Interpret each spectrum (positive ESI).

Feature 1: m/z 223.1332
strong (>30%): 223.133 [C13H19O3+ (precursor)]
medium (5-30%): 205.159 205.122 [C13H17O2+] 191.107 177.128 [C12H17O+] 163.112 [C11H15O+] 159.117 [C12H15+] 149.060 [C9H9O2+] 149.024 145.101 [C11H13+] 135.117 [C10H15+] 121.101 [C9H13+] 107.086 [C8H11+] 97.065 [C6H9O+] 93.070 [C7H9+] 81.070 [C6H9+]
weak (<5%): 187.148 177.092 [C11H13O2+] 167.070 [C9H11O3+] 163.148 163.076 161.133 [C12H17+] 153.091 [C9H13O2+] 149.133 [C11H17+] 149.096 [C10H13O+] 147.117 [C11H15+] 135.081 [C9H11O+] 135.044 131.086 [C10H11+] 125.060 [C7H9O2+] 121.065 [C8H9O+] 119.086 [C9H11+] 117.070 [C9H9+] 105.070 [C8H9+] 91.054 85.029
Which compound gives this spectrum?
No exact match. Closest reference: Terrecyclic Acid, C=C1C(=O)CC2C3CCC(C(=O)O)C12CC3(C)C ([M+H]+ 249.1485), shifted by -26.0157 (-C2H2). Likely C13H18O3, observed as [M+H]+. The scaffold is a hypothesis. It comes off at 8.1 min.

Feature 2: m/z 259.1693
strong (>30%): 259.169 [C17H23O2+ (precursor)] 227.144 [C16H19O+] 209.133 [C16H17+] 199.149 [C15H19+] 185.133 [C14H17+] 183.117 [C14H15+] 167.107 [C10H15O2+] 157.101 [C12H13+] 143.086 [C11H11+] 131.086 [C10H11+] 117.070 [C9H9+]
medium (5-30%): 217.123 [C14H17O2+] 213.112 199.113 [C14H15O+] 195.102 185.097 [C13H13O+] 181.101 [C14H13+] 177.092 [C11H13O2+] 171.117 [C13H15+] 167.086 161.096 [C11H13O+] 155.086 [C12H11+] 149.096 [C10H13O+] 145.101 [C11H13+] 135.081 [C9H11O+] 129.070 [C10H9+] 121.102 [C9H13+] 119.086 [C9H11+] 107.086 [C8H11+] 105.070 [C8H9+] 95.086 [C7H11+] 93.070 [C7H9+] 91.054 [C7H7+] 83.049 [C5H7O+] 81.070 [C6H9+] 79.055 [C6H7+]
Best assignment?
Ion formula C17H23O2+; adduct and structure open. Confidence 1.00. It comes off at 8.1 min.

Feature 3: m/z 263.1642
strong (>30%): 263.163 [C16H23O3+ (precursor)]
medium (5-30%): 245.154 [C16H21O2+] 222.150 207.101 [C12H15O3+] 203.143 [C14H19O+] 203.107 [C13H15O2+] 189.091 [C12H13O2+] 185.133 [C14H17+] 161.097 [C11H13O+] 157.101 [C12H13+] 147.080 [C10H11O+] 133.101 [C10H13+] 119.086 [C9H11+] 117.055 [C5H9O3+] 105.070 [C8H9+] 81.070 [C6H9+]
weak (<5%): 245.118 227.144 [C16H19O+] 217.159 [C15H21O+] 199.149 [C15H19+] 189.128 [C13H17O+] 185.097 [C13H13O+] 175.112 [C12H15O+] 171.117 [C13H15+] 163.075 [C10H11O2+] 159.117 [C12H15+] 145.101 [C11H13+] 143.086 [C11H11+] 135.117 [C10H15+] 135.080 [C9H11O+] 123.080 [C8H11O+] 121.101 [C9H13+] 109.065 [C7H9O+] 107.086 [C8H11+] 95.085 [C7H11+] 93.070 [C7H9+]
Which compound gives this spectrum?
Ion formula C16H23O3+; adduct and structure open. Confidence 1.00. It comes off at 8.2 min.

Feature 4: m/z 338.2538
strong (>30%): 171.138 [C10H19O2+] 143.107 [C8H15O2+] 139.112 [C9H15O+]
medium (5-30%): 315.114 287.117 275.201 151.097 [C6H15O4+] 133.086 [C6H13O3+] 121.101 [C9H13+] 117.055 [C5H9O3+] 111.117 [C8H15+] 111.081 [C7H11O+] 97.101 [C7H13+] 93.070 [C7H9+] 89.060 [C4H9O2+] 83.086 [C6H11+] 81.070 [C6H9+]
weak (<5%): 321.205 321.170 306.172 303.195 303.160 289.142 278.143 261.184 245.152 243.102 236.136 183.138 155.107 137.096 129.091 97.065 [C6H9O+] 95.086 95.049 79.054
Identity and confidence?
C16H36NO6+; most likely C16H32O6 as [M+NH4]+. No structure assigned. Confidence 0.93. It comes off at 8.2 min.

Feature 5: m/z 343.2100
strong (>30%): 343.210 [C16H32NaO6+ (precursor)] 243.099 143.011 101.096 [C6H13O+] 98.984 83.086 [C6H11+]
medium (5-30%): 201.092 199.074 191.107 191.071 177.090 [C11H13O2+] 173.096 [C12H13O+] 171.117 [C13H15+] 167.071 [C9H11O3+] 165.091 [C10H13O2+] 163.075 [C10H11O2+] 159.081 [C11H11O+] 137.096 [C9H13O+] 135.080 [C9H11O+] 133.101 [C10H13+] 125.000 123.081 [C8H11O+] 121.101 [C9H13+] 107.086 [C8H11+] 95.086 [C7H11+] 93.070 [C7H9+] 89.060 [C4H9O2+]
weak (<5%): 233.117 205.122 [C13H17O2+] 175.075 149.059 [C9H9O2+] 147.080 [C10H11O+] 131.086 [C10H11+] 123.117 [C9H15+] 109.065 [C7H9O+] 95.049 [C6H7O+]
Best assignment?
C16H32NaO6+; most likely C16H32O6 as [M+Na]+. No structure assigned. Likely class: Fatty Acyls. This ion alone may not settle the call. Confidence 0.93. It comes off at 8.2 min.

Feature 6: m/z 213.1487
strong (>30%): 167.143 [C11H19O+] 85.065 [C5H9O+]
medium (5-30%): 213.145 195.138 [C12H19O2+] 149.133 [C11H17+] 145.043 139.075 [C8H11O2+] 121.101 [C9H13+] 111.081 [C7H11O+] 107.086 [C8H11+] 93.070 [C7H9+]
weak (<5%): 197.111 181.122 177.127 163.112 159.117 153.091 137.096 135.117 135.081 129.048 125.060 121.065 119.085 109.101 97.065 95.086 91.054 88.076 83.086 81.070
What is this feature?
C12H21O3+; most likely C12H20O3 as [M+H]+. No structure assigned. Confidence 0.98. It comes off at 8.2 min.

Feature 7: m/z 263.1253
strong (>30%): 263.126 [C13H20NaO4+ (precursor)]
medium (5-30%): 245.154 203.143 203.107 [C13H15O2+] 203.071 189.128 [C13H17O+] 189.092 [C12H13O2+] 185.060 171.117 [C13H15+] 161.095 [C9H14NaO+] 157.101 [C12H13+] 147.080 [C10H11O+] 133.101 [C10H13+] 125.021 [C4H6NaO3+] 119.086 [C9H11+]
weak (<5%): 245.117 231.103 217.159 217.123 207.102 [C12H15O3+] 199.149 185.133 185.097 [C13H13O+] 175.112 [C12H15O+] 149.096 [C10H13O+] 147.117 [C11H15+] 145.101 [C11H13+] 143.086 [C11H11+] 131.086 [C10H11+] 123.081 [C8H11O+] 121.101 [C9H13+] 121.065 [C8H9O+] 107.086 [C8H11+] 105.070 [C8H9+] 93.070 [C7H9+] 81.070 [C6H9+]
What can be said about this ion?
C13H20NaO4+; most likely C13H20O4 as [M+Na]+. No structure assigned. Confidence 0.92. It comes off at 8.2 min.

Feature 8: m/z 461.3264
strong (>30%): 305.211 [C19H29O3+] 269.190 [C19H25O+] 137.096 [C9H13O+]
medium (5-30%): 443.319 325.216 287.200 [C19H27O2+] 251.180 [C19H23+] 211.148 [C16H19+] 209.133 [C16H17+] 163.112 [C11H15O+] 145.101 [C11H13+] 121.102 [C9H13+] 109.101 [C8H13+] 95.086 [C7H11+] 81.070 [C6H9+]
weak (<5%): 447.346 425.307 407.295 [C28H39O2+] 379.248 [C22H35O5+] 343.228 [C22H31O3+] 333.168 305.177 229.159 [C16H21O+] 225.164 [C17H21+] 185.133 [C14H17+] 161.096 157.101 [C12H13+] 143.086 135.081 109.065 [C7H9O+] 107.086 105.070 95.049 [C6H7O+] 93.070 91.054 79.055
Which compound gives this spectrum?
Ion formula C28H45O5+; adduct and structure open. Confidence 0.99. It comes off at 8.3 min.

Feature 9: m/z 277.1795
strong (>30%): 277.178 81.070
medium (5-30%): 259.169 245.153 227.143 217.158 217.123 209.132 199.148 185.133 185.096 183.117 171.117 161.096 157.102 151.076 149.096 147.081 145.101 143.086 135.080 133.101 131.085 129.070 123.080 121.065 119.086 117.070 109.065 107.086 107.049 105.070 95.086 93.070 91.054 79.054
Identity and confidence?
No annotation. It comes off at 8.3 min.

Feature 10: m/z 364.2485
strong (>30%): 364.250 [C21H34NO4+ (precursor)] 101.060 [C5H9O2+]
medium (5-30%): 346.239 [C21H32NO3+] 202.159 [C14H20N+] 176.107 [C11H14NO+] 132.081 [C9H10N+] 131.086 [C10H11+] 129.070 [C10H9+] 129.055 [C6H9O3+] 119.086 [C9H11+] 117.070 [C9H9+] 106.065 [C7H8N+] 105.070 [C8H9+] 99.044 [C5H7O2+] 95.086 [C7H11+] 94.065 [C6H8N+] 93.070 [C7H9+] 91.054 [C7H7+] 82.065 [C5H8N+] 81.070 [C6H9+] 79.054 [C6H7+]
weak (<5%): 328.227 [C21H30NO2+] 317.172 314.211 [C20H28NO2+] 161.096 [C11H13O+] 159.080 [C11H11O+] 145.101 [C11H13+] 143.086 [C11H11+] 133.101 [C10H13+] 121.102 [C9H13+] 109.101 [C8H13+] 108.081 [C7H10N+] 107.085 [C8H11+] 107.073 [C7H9N+•] 96.081 [C6H10N+] 80.050 [C5H6N+]
Annotation?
Ion formula C21H34NO4+; adduct and structure open. Confidence 0.99. It comes off at 8.3 min.

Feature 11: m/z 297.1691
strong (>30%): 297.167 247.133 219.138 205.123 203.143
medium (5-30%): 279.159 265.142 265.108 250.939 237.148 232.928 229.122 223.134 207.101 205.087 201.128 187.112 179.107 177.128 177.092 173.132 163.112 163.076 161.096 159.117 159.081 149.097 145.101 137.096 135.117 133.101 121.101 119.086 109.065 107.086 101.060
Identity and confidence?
No annotation. It comes off at 8.3 min.

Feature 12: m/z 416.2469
strong (>30%): 384.221 [C20H34NO4S+] 263.201 [C17H27O2+] 231.175 [C16H23O+] 213.164 [C16H21+] 189.164 [C14H21+] 176.074 [C7H14NO2S+] 159.048 [C7H11O2S+] 147.117 [C11H15+] 133.101 [C10H13+] 105.070 [C8H9+] 93.070 [C7H9+]
medium (5-30%): 374.224 338.215 [C19H32NO2S+] 265.163 [C16H25OS+] 203.180 [C15H23+] 188.074 [C8H14NO2S+] 187.149 [C14H19+] 175.112 [C12H15O+] 171.117 [C13H15+] 161.097 [C11H13O+] 157.101 [C12H13+] 149.133 [C11H17+] 145.101 [C11H13+] 135.117 [C10H15+] 131.086 [C10H11+] 121.101 [C9H13+] 119.086 [C9H11+] 117.070 [C9H9+] 109.102 [C8H13+] 107.086 [C8H11+] 97.065 [C6H9O+] 95.086 [C7H11+] 91.054 [C7H7+] 88.039 [C3H6NO2+] 81.070 [C6H9+] 79.055 [C6H7+]
Identity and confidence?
C21H38NO5S+; most likely C21H37NO5S as [M+H]+. No structure assigned. Confidence 0.97. It comes off at 8.3 min.

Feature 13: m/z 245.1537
strong (>30%): 245.154 [C16H21O2+ (precursor)] 227.144 [C16H19O+] 185.133 [C14H17+] 143.086 [C11H11+] 131.086 [C10H11+]
medium (5-30%): 209.133 [C16H17+] 203.107 [C13H15O2+] 199.149 [C15H19+] 199.110 185.097 [C13H13O+] 183.117 [C14H15+] 181.101 [C14H13+] 171.117 [C13H15+] 171.080 [C12H11O+] 167.085 [C13H11+] 161.097 [C11H13O+] 159.117 [C12H15+] 157.101 [C12H13+] 147.081 [C10H11O+] 145.101 [C11H13+] 135.081 [C9H11O+] 129.070 [C10H9+] 119.086 [C9H11+] 117.070 [C9H9+] 109.101 [C8H13+] 107.086 [C8H11+] 105.070 [C8H9+] 93.070 [C7H9+] 91.054 [C7H7+] 81.070 [C6H9+] 79.054 [C6H7+]
weak (<5%): 159.081 [C11H11O+] 155.086 [C12H11+] 145.023 133.101 [C10H13+] 121.065 [C8H9O+]
What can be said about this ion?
Ion formula C16H21O2+; adduct and structure open. Confidence 1.00. Co-elutes with scan 9, which gives this ion as a fragment: possibly formed in the source. It comes off at 8.3 min.

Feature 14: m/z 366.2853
strong (>30%): 157.123 [C9H17O2+] 99.081 [C6H11O+]
medium (5-30%): 349.259 [C18H37O6+] 263.128 231.102 215.164 203.107 189.091 175.133 [C9H19O3+] 117.091 [C6H13O2+] 115.075 [C6H11O2+] 115.039 [C5H7O3+] 101.096 [C6H13O+] 97.065 [C6H9O+] 81.070 [C6H9+]
weak (<5%): 343.111 299.102 285.088 267.078 249.112 249.068 221.117 213.091 193.144 185.096 171.081 167.071 [C9H11O3+] 165.092 151.076 147.081 143.086 133.065 107.049 105.070 87.044 79.054
What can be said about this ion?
C18H40NO6+; most likely C18H36O6 as [M+NH4]+. No structure assigned. Confidence 0.92. It comes off at 8.4 min.
Candidates for C18H36O6 [M+NH4]+, with the chance of each: C=CCOCC(C)OCC(C)OCC(C)OCC(C)OCC(C)O (17%); CC1COC(C)COC(C)COC(C)COC(C)COC(C)CO1 (11%); 1,5,9,13,17,21-hexaoxacyclotetracosane, C1COCCCOCCCOCCCOCCCOCCCOC1 (7%); C=CCOC(C)COC(C)COC(C)COC(C)COC(C)CO (4%); none of these (61%)

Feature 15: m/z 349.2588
strong (>30%): 157.123 [C9H17O2+] 115.076 [C6H11O2+] 99.081 [C6H11O+] 81.070 [C6H9+]
medium (5-30%): 331.189 317.175 313.178 271.169 257.154 243.138 231.102 203.107 189.092 173.133 [C13H17+] 167.070 [C9H11O3+] 161.096 [C11H13O+] 159.081 [C11H11O+] 157.101 [C12H13+] 151.075 [C9H11O2+] 149.096 [C10H13O+] 147.081 [C10H11O+] 135.080 [C9H11O+] 133.101 [C10H13+] 131.086 [C10H11+] 123.080 [C8H11O+] 121.065 [C8H9O+] 117.091 [C6H13O2+] 107.086 [C8H11+] 105.070 [C8H9+] 97.065 [C6H9O+] 95.086 [C7H11+] 93.070 [C7H9+] 85.065 [C5H9O+] 83.049 [C5H7O+] 79.054 [C6H7+] 75.044 [C3H7O2+]
Identity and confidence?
Ion formula C18H37O6+; adduct and structure open. This ion alone may not settle the call. Confidence 0.94. It comes off at 8.4 min.

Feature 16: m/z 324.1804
strong (>30%): 324.182 [C17H26NO5+ (precursor)]
medium (5-30%): 306.171 [C17H24NO4+] 292.156 [C16H22NO4+] 165.091 [C10H13O2+] 151.076 [C9H11O2+] 129.070 [C10H9+] 124.076 [C7H10NO+] 123.080 [C8H11O+] 119.086 [C9H11+] 117.070 [C9H9+] 109.065 [C7H9O+] 105.070 [C8H9+] 101.060 [C5H9O2+] 95.086 [C7H11+] 95.049 [C6H7O+] 93.070 [C7H9+] 91.054 [C7H7+] 81.070 [C6H9+] 79.054 [C6H7+]
weak (<5%): 306.115 292.122 274.180 274.145 [C16H20NO3+] 246.152 192.102 [C11H14NO2+] 161.097 [C11H13O+] 147.081 [C10H11O+] 145.101 [C11H13+] 135.081 [C9H11O+] 131.086 [C10H11+] 121.065 [C8H9O+] 115.076 [C6H11O2+] 97.065 [C6H9O+] 94.065 [C6H8N+] 82.029 [C4H4NO+] 80.050 [C5H6N+]
What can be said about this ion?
Ion formula C17H26NO5+; adduct and structure open. Confidence 0.99. It comes off at 8.4 min.

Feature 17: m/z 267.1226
strong (>30%): 221.118 [C13H17O3+] 207.138 205.122 [C13H17O2+] 189.091 [C12H13O2+] 165.091 [C10H13O2+] 161.096 [C11H13O+] 149.096 [C10H13O+] 145.101 [C11H13+] 133.101 [C10H13+] 119.086 [C9H11+]
medium (5-30%): 267.123 [C14H19O5+ (precursor)] 249.149 235.132 235.097 [C13H15O4+] 223.132 [C13H19O3+] 207.102 [C12H15O3+] 203.108 [C13H15O2+] 193.122 [C12H17O2+] 193.086 [C11H13O3+] 191.107 [C12H15O2+] 189.127 [C13H17O+] 183.102 [C10H15O3+] 181.086 [C10H13O3+] 179.106 [C11H15O2+] 175.076 [C11H11O2+] 163.112 [C11H15O+] 147.117 [C11H15+] 147.080 [C10H11O+] 139.075 [C8H11O2+] 137.096 [C9H13O+] 131.086 [C10H11+] 123.080 [C8H11O+] 121.101 [C9H13+] 109.101 [C8H13+] 105.070 [C8H9+] 93.070 [C7H9+]
Annotation?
Ion formula C14H19O5+; adduct and structure open. Confidence 1.00. It comes off at 8.6 min.

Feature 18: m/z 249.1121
strong (>30%): 235.097 [C13H15O4+] 189.091 [C12H13O2+] 161.096 [C11H13O+] 133.101 [C10H13+]
medium (5-30%): 249.112 [C14H17O4+ (precursor)] 231.138 231.101 [C14H15O3+] 221.118 [C13H17O3+] 217.123 217.086 [C13H13O3+] 213.119 207.102 [C12H15O3+] 203.143 203.107 [C13H15O2+] 193.122 [C12H17O2+] 189.127 175.112 [C12H15O+] 175.076 [C11H11O2+] 173.096 [C12H13O+] 171.118 [C13H15+] 171.081 [C12H11O+] 161.133 [C12H17+] 157.101 [C12H13+] 147.117 [C11H15+] 147.080 [C10H11O+] 147.044 [C9H7O2+] 145.101 [C11H13+] 143.086 [C11H11+] 133.065 [C9H9O+] 131.086 [C10H11+] 121.101 [C9H13+] 119.086 [C9H11+] 107.086 [C8H11+] 105.070 [C8H9+] 93.070 [C7H9+] 91.054 [C7H7+]
What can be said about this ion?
Ion formula C14H17O4+; adduct and structure open. Confidence 1.00. It comes off at 8.6 min.

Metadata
Organism or sample type: Pseudo-nitzschia delicatissima
Instrument: Q-Exactive
Material: culture dissolved organic matter
Extract: filtered (DOM)
Title: Pseudonitzschia Metabolomes
Keywords: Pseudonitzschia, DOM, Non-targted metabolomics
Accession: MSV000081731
